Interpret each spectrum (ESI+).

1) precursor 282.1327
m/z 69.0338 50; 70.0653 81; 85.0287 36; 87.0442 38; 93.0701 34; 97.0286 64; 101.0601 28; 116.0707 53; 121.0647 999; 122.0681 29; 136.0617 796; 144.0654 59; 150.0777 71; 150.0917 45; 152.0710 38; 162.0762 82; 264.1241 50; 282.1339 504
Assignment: Ion formula C14H20NO5+; adduct and structure open. (p = 1.00). Eluted at 25 s.
Candidates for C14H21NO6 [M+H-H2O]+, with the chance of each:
  OCC1OC(O)(CNCCc2ccc(O)cc2)C(O)C1O (in silico), p=5%
  O=CC(NCCc1ccccc1O)C(O)C(O)C(O)CO, p=4%
  O=C(CNCCc1ccc(O)cc1)C(O)C(O)C(O)CO (in silico), p=3%
  other, p=88%
Fragment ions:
  m/z 69.0338 C4H5O+
  m/z 70.0653 C4H8N+
  m/z 97.0286 C5H5O2+
  m/z 116.0707 C5H10NO2+
  m/z 121.0647 C8H9O+
  m/z 144.0654 C6H10NO3+
  m/z 150.0917 C9H12NO+
  m/z 162.0762 C6H12NO4+
  m/z 282.1339 C14H20NO5+ (precursor)

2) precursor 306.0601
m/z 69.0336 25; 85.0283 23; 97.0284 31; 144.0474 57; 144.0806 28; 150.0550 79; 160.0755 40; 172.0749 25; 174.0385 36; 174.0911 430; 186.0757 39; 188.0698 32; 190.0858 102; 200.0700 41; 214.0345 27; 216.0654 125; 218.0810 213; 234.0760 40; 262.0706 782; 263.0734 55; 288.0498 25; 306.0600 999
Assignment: Level 4: C14H11NO7 | [M+H]+. Eluted at 25 s.
Fragment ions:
  m/z 150.0550 C8H8NO2+
  m/z 160.0755 C10H10NO+
  m/z 174.0911 C11H12NO+
  m/z 188.0698 C11H10NO2+
  m/z 190.0858 C11H12NO2+
  m/z 200.0700 C12H10NO2+
  m/z 216.0654 C12H10NO3+ (C2H2O4 lost)
  m/z 218.0810 C12H12NO3+ (C2O4 lost)
  m/z 234.0760 C12H12NO4+ (C2O3 lost)
  m/z 262.0706 C13H12NO5+ (CO2 lost)
  m/z 306.0600 C14H12NO7+ (precursor)

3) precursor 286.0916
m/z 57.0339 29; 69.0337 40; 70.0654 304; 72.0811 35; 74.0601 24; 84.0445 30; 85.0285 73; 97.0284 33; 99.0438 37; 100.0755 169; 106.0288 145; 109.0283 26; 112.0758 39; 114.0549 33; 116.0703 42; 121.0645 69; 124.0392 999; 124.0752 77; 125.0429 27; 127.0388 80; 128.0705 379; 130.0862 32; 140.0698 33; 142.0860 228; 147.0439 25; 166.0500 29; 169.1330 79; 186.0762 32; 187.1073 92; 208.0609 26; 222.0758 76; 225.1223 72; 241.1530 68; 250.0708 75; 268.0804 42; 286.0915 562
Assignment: Ion formula C12H16NO7+; adduct and structure open. (p = 1.00). Eluted at 27 s.
Fragment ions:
  m/z 70.0654 C4H8N+
  m/z 85.0285 C4H5O2+
  m/z 100.0755 C5H10NO+
  m/z 106.0288 C6H4NO+
  m/z 116.0703 C5H10NO2+
  m/z 121.0645 C8H9O+
  m/z 124.0392 C6H6NO2+
  m/z 124.0752 C7H10NO+
  m/z 127.0388 C6H7O3+
  m/z 128.0705 C6H10NO2+
  m/z 142.0860 C7H12NO2+
  m/z 222.0758 C11H12NO4+ (CH2O2 + H2O lost)
  m/z 250.0708 C12H12NO5+ (2 H2O lost)
  m/z 286.0915 C12H16NO7+ (precursor)

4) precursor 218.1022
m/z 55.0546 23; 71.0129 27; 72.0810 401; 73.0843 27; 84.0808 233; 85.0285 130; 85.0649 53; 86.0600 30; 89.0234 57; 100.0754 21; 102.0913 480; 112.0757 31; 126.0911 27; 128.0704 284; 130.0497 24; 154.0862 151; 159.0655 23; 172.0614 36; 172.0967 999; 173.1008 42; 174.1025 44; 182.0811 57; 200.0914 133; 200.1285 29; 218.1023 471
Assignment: Likely formula C9H15NO5 ([M+H]+, ion C9H16NO5+). (p = 0.96). Eluted at 27 s.
Fragment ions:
  m/z 72.0810 C4H10N+
  m/z 84.0808 C5H10N+
  m/z 85.0285 C4H5O2+
  m/z 85.0649 C5H9O+
  m/z 89.0234 C3H5O3+
  m/z 102.0913 C5H12NO+
  m/z 128.0704 C6H10NO2+ (C3H6O3 lost)
  m/z 154.0862 C8H12NO2+ (CH2O2 + H2O lost)
  m/z 172.0967 C8H14NO3+ (CH2O2 lost)
  m/z 182.0811 C9H12NO3+ (2 H2O lost)
  m/z 200.0914 C9H14NO4+ (H2O lost)
  m/z 218.1023 C9H16NO5+ (precursor)

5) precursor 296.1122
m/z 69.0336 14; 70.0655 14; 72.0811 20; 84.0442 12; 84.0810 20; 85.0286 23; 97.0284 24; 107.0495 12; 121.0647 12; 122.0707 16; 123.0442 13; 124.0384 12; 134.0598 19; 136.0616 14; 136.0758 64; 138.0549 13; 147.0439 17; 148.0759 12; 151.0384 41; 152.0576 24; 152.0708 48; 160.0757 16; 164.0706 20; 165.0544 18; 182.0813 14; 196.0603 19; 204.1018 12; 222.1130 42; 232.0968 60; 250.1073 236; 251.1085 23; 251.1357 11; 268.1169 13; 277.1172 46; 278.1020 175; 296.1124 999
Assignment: Ion formula C14H18NO6+; adduct and structure open. (p = 0.95). Eluted at 27 s.
Fragment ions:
  m/z 69.0336 C4H5O+
  m/z 70.0655 C4H8N+
  m/z 72.0811 C4H10N+
  m/z 84.0442 C4H6NO+
  m/z 84.0810 C5H10N+
  m/z 85.0286 C4H5O2+
  m/z 97.0284 C5H5O2+
  m/z 107.0495 C7H7O+
  m/z 121.0647 C8H9O+
  m/z 123.0442 C7H7O2+
  m/z 124.0384 C6H6NO2+
  m/z 134.0598 C8H8NO+
  m/z 136.0758 C8H10NO+
  m/z 138.0549 C7H8NO2+
  m/z 147.0439 C9H7O2+
  m/z 148.0759 C9H10NO+
  m/z 151.0384 C8H7O3+
  m/z 152.0708 C8H10NO2+
  m/z 160.0757 C10H10NO+
  m/z 164.0706 C9H10NO2+
  m/z 165.0544 C9H9O3+
  m/z 182.0813 C9H12NO3+
  m/z 196.0603 C9H10NO4+
  m/z 204.1018 C12H14NO2+ (C2H4O4 lost)
  m/z 222.1130 C12H16NO3+ (C2H2O3 lost)
  m/z 232.0968 C13H14NO3+ (CH2O2 + H2O lost)
  m/z 250.1073 C13H16NO4+ (CH2O2 lost)
  m/z 278.1020 C14H16NO5+ (H2O lost)
  m/z 296.1124 C14H18NO6+ (precursor)

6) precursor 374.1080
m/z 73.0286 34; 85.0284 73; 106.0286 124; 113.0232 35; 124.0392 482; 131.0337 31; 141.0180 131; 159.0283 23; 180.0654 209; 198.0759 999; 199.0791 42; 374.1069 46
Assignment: Ion formula C15H20NO10+; adduct and structure open. Class: Organooxygen compounds. (p = 1.00). Eluted at 28 s.
Fragment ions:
  m/z 85.0284 C4H5O2+
  m/z 106.0286 C6H4NO+
  m/z 124.0392 C6H6NO2+
  m/z 141.0180 C6H5O4+
  m/z 180.0654 C9H10NO3+
  m/z 198.0759 C9H12NO4+
  m/z 374.1069 C15H20NO10+ (precursor)

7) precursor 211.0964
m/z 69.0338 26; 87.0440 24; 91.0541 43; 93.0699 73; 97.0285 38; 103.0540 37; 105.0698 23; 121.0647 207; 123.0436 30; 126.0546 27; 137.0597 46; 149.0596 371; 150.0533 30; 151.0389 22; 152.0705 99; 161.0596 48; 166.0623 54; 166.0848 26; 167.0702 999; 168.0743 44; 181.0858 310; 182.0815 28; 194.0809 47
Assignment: Ion formula C11H15O4+; adduct and structure open. (p = 1.00). Eluted at 29 s.
Fragment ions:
  m/z 91.0541 C7H7+
  m/z 93.0699 C7H9+
  m/z 121.0647 C8H9O+ (C3H6O3 lost)
  m/z 137.0597 C8H9O2+ (C3H6O2 lost)
  m/z 149.0596 C9H9O2+ (C2H6O2 lost)
  m/z 161.0596 C10H9O2+ (CH6O2 lost)
  m/z 167.0702 C9H11O3+ (C2H4O lost)
  m/z 181.0858 C10H13O3+ (CH2O lost)

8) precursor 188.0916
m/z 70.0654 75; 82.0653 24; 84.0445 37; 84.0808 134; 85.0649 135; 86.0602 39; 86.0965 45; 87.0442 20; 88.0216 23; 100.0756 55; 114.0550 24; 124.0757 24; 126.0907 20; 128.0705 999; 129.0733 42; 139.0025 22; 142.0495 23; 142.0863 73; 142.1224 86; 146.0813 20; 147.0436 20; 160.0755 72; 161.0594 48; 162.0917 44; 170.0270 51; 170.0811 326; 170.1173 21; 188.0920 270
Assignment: Likely formula C8H13NO4 ([M+H]+, ion C8H14NO4+). (p = 0.73). Eluted at 30 s.
Fragment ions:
  m/z 70.0654 C4H8N+
  m/z 84.0808 C5H10N+
  m/z 85.0649 C5H9O+
  m/z 86.0965 C5H12N+
  m/z 100.0756 C5H10NO+ (C3H4O3 lost)
  m/z 128.0705 C6H10NO2+ (C2H4O2 lost)
  m/z 142.0863 C7H12NO2+ (CH2O2 lost)
  m/z 170.0811 C8H12NO3+ (H2O lost)
  m/z 188.0920 C8H14NO4+ (precursor)

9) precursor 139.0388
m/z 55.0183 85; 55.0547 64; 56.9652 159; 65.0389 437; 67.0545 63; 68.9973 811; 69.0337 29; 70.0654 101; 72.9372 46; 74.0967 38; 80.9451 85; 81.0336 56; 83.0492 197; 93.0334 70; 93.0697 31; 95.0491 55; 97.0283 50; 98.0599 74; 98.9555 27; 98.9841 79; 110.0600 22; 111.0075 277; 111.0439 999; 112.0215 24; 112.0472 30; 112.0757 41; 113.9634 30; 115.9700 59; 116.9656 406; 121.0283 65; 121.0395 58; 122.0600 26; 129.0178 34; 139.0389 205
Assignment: Formula only (level 4): ion C7H7O3+; adduct uncertain. Eluted at 34 s.
Fragment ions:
  m/z 55.0183 C3H3O+ (C4H4O2 lost)
  m/z 55.0547 C4H7+ (C3O3 lost)
  m/z 65.0389 C5H5+ (C2H2O3 lost)
  m/z 67.0545 C5H7+ (C2O3 lost)
  m/z 68.9973 C3HO2+ (C4H6O lost)
  m/z 81.0336 C5H5O+ (C2H2O2 lost)
  m/z 83.0492 C5H7O+ (C2O2 lost)
  m/z 93.0334 C6H5O+ (CH2O2 lost)
  m/z 95.0491 C6H7O+ (CO2 lost)
  m/z 97.0283 C5H5O2+ (C2H2O lost)
  m/z 111.0075 C5H3O3+ (C2H4 lost)
  m/z 111.0439 C6H7O2+ (CO lost)
  m/z 121.0283 C7H5O2+ (H2O lost)
  m/z 139.0389 C7H7O3+ (precursor)

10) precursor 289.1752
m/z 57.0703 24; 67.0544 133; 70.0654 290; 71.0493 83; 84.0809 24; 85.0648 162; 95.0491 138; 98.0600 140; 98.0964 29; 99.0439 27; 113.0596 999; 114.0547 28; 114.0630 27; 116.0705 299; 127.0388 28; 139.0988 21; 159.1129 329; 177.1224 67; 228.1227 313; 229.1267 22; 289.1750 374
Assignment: Ion formula C13H25N2O5+; adduct and structure open. Class: Carboxylic acids and derivatives. (p = 0.93). Eluted at 34 s.
Candidates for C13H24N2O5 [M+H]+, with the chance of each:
  CC(=CC(=O)NCCCC(C(=O)O)[N+](C)(C)[O-])CCO (in silico), p=11%
  CC(=CC(=O)N(O)CCCC(C(=O)O)N(C)C)CCO (in silico), p=4%
  other, p=85%
Fragment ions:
  m/z 67.0544 C5H7+
  m/z 70.0654 C4H8N+
  m/z 71.0493 C4H7O+
  m/z 85.0648 C5H9O+
  m/z 95.0491 C6H7O+
  m/z 98.0600 C5H8NO+
  m/z 113.0596 C6H9O2+
  m/z 116.0705 C5H10NO2+
  m/z 159.1129 C7H15N2O2+
  m/z 177.1224 C7H17N2O3+
  m/z 228.1227 C11H18NO4+ (C2H7NO lost)
  m/z 289.1750 C13H25N2O5+ (precursor)

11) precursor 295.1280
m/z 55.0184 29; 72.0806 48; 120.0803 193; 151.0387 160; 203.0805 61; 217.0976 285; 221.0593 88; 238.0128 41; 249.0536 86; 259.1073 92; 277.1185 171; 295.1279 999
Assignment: Ion formula probably C14H19N2O5+. (p = 0.68). Eluted at 36 s.
Candidates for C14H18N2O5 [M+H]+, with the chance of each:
  Aspartame, COC(=O)C(Cc1ccccc1)NC(=O)C(N)CC(=O)O, p=15%
  other, p=85%
Fragment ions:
  m/z 55.0184 C3H3O+
  m/z 72.0806 C4H10N+
  m/z 120.0803 C8H10N+
  m/z 151.0387 C8H7O3+
  m/z 203.0805 C11H11N2O2+ (C3H8O3 lost)
  m/z 217.0976 C12H13N2O2+ (C2H6O3 lost)
  m/z 259.1073 C14H15N2O3+ (2 H2O lost)
  m/z 277.1185 C14H17N2O4+ (H2O lost)
  m/z 295.1279 C14H19N2O5+ (precursor)

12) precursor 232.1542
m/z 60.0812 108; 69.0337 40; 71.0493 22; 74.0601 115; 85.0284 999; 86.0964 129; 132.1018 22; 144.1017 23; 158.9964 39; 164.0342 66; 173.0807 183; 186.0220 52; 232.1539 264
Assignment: [M+H]+ of CAR 4:0, C11H21NO4 (rule-based lipid annotation). Eluted at 38 s.
Fragment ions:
  m/z 60.0812 C3H10N+
  m/z 74.0601 C3H8NO+
  m/z 85.0284 C4H5O2+
  m/z 86.0964 C5H12N+
  m/z 173.0807 C8H13O4+ (C3H9N lost)
  m/z 232.1539 C11H22NO4+ (precursor)

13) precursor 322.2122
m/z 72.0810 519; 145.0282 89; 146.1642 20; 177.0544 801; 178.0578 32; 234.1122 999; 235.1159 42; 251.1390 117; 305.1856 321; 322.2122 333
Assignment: Likely formula C17H27N3O3 ([M+H]+, ion C17H28N3O3+). Class: Phenols. (p = 1.00). Eluted at 39 s.
Candidates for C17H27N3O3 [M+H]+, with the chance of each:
  COc1cc(C=CC(=O)NCCCNCCCCN)ccc1O (in silico), p=18%
  COc1cc(C=CC(=O)NCCCCNCCCN)ccc1O, p=16%
  other, p=66%
Fragment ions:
  m/z 72.0810 C4H10N+
  m/z 145.0282 C9H5O2+
  m/z 177.0544 C10H9O3+
  m/z 234.1122 C13H16NO3+ (C4H12N2 lost)
  m/z 251.1390 C13H19N2O3+ (C4H9N lost)
  m/z 305.1856 C17H25N2O3+ (NH3 lost)
  m/z 322.2122 C17H28N3O3+ (precursor)

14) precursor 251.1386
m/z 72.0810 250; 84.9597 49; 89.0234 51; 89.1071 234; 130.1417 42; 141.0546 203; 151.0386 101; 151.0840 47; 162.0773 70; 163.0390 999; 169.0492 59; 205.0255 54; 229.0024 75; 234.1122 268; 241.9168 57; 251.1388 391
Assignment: C13H18N2O3, seen as [M+H]+; assigned to Caffeoyl putrescin, NCCCCNC(=O)C=Cc1ccc(O)c(O)c1. Class: Cinnamic acids and derivatives. (p = 0.95). Eluted at 41 s.
Candidates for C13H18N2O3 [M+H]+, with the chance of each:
  Caffeoyl putrescin, NCCCCNC(=O)C=Cc1ccc(O)c(O)c1, p=95%
  other, p=5%
Fragment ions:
  m/z 72.0810 C4H10N+ from *CCCCN
  m/z 89.0234 C3H5O3+
  m/z 89.1071 C4H13N2+ from *NCCCCN
  m/z 141.0546 C7H9O3+
  m/z 151.0386 C8H7O3+
  m/z 163.0390 C9H7O3+ caffeoyl acylium
  m/z 234.1122 C13H16NO3+ (NH3 lost)
  m/z 251.1388 C13H19N2O3+ (precursor)

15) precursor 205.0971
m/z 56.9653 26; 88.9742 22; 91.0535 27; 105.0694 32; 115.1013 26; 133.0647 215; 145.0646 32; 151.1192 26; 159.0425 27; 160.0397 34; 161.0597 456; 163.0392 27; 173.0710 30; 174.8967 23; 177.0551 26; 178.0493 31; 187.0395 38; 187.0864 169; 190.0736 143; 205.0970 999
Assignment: Ion formula C11H13N2O2+; adduct and structure open. (p = 0.97). Eluted at 41 s.
Fragment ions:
  m/z 91.0535 C7H7+
  m/z 105.0694 C8H9+
  m/z 133.0647 C9H9O+ (C2H4N2O lost)
  m/z 145.0646 C10H9O+ (CH4N2O lost)
  m/z 160.0397 C9H6NO2+ (C2H7N lost)
  m/z 161.0597 C10H9O2+ (CH4N2 lost)
  m/z 173.0710 C10H9N2O+ (CH4O lost)
  m/z 187.0864 C11H11N2O+ (H2O lost)
  m/z 190.0736 C10H10N2O2+•
  m/z 205.0970 C11H13N2O2+ (precursor)

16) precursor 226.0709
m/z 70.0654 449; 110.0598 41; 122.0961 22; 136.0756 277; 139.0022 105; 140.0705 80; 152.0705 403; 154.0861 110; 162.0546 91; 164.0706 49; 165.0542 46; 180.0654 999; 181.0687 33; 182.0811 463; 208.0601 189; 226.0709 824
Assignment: Likely formula C10H11NO5 ([M+H]+, ion C10H12NO5+). (p = 0.79). Eluted at 42 s.
Fragment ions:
  m/z 70.0654 C4H8N+
  m/z 110.0598 C6H8NO+
  m/z 136.0756 C8H10NO+ (C2H2O4 lost)
  m/z 140.0705 C7H10NO2+ (C3H2O3 lost)
  m/z 152.0705 C8H10NO2+ (C2H2O3 lost)
  m/z 154.0861 C8H12NO2+ (C2O3 lost)
  m/z 162.0546 C9H8NO2+ (CH2O2 + H2O lost)
  m/z 164.0706 C9H10NO2+ (CH2O3 lost)
  m/z 165.0542 C9H9O3+ (CH3NO2 lost)
  m/z 180.0654 C9H10NO3+ (CH2O2 lost)
  m/z 182.0811 C9H12NO3+ (CO2 lost)
  m/z 208.0601 C10H10NO4+ (H2O lost)
  m/z 226.0709 C10H12NO5+ (precursor)

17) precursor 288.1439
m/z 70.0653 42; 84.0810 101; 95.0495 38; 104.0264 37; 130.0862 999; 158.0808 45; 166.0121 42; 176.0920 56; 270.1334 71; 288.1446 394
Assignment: Ion formula C13H22NO6+; adduct and structure open. (p = 0.98). Eluted at 43 s.
Candidates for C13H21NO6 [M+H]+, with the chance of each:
  OCC1=CC(NC2CCC3OCC2O3)C(O)C(O)C1O, p=38%
  other, p=62%
Fragment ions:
  m/z 70.0653 C4H8N+
  m/z 84.0810 C5H10N+
  m/z 130.0862 C6H12NO2+
  m/z 158.0808 C7H12NO3+
  m/z 176.0920 C7H14NO4+
  m/z 270.1334 C13H20NO5+ (H2O lost)
  m/z 288.1446 C13H22NO6+ (precursor)

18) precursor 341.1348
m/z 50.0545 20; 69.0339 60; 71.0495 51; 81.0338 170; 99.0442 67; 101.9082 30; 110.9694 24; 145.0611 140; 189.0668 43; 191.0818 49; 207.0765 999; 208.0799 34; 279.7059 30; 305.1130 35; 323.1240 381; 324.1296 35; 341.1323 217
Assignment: Likely formula C15H20N2O7 ([M+H]+, ion C15H21N2O7+). (p = 0.96). Eluted at 43 s.
Fragment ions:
  m/z 69.0339 C4H5O+
  m/z 71.0495 C4H7O+
  m/z 81.0338 C5H5O+
  m/z 99.0442 C5H7O2+
  m/z 145.0611 C5H9N2O3+
  m/z 189.0668 C10H9N2O2+
  m/z 191.0818 C10H11N2O2+
  m/z 207.0765 C10H11N2O3+
  m/z 323.1240 C15H19N2O6+ (H2O lost)
  m/z 341.1323 C15H21N2O7+ (precursor)

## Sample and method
Source given for the study: C57BL/6N
Instrument: Q Exactive
Study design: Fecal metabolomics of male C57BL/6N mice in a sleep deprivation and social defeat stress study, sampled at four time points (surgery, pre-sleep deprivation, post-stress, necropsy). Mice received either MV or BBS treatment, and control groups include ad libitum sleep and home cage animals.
Latitude and longitude as deposited: 42.06 N, 87.67 W
Time: pre sleep deprivation
Material: rodent bedding
Method: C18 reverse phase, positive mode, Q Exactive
Extract: methanol-water (1:1)
Project: ONR Primary - Stool
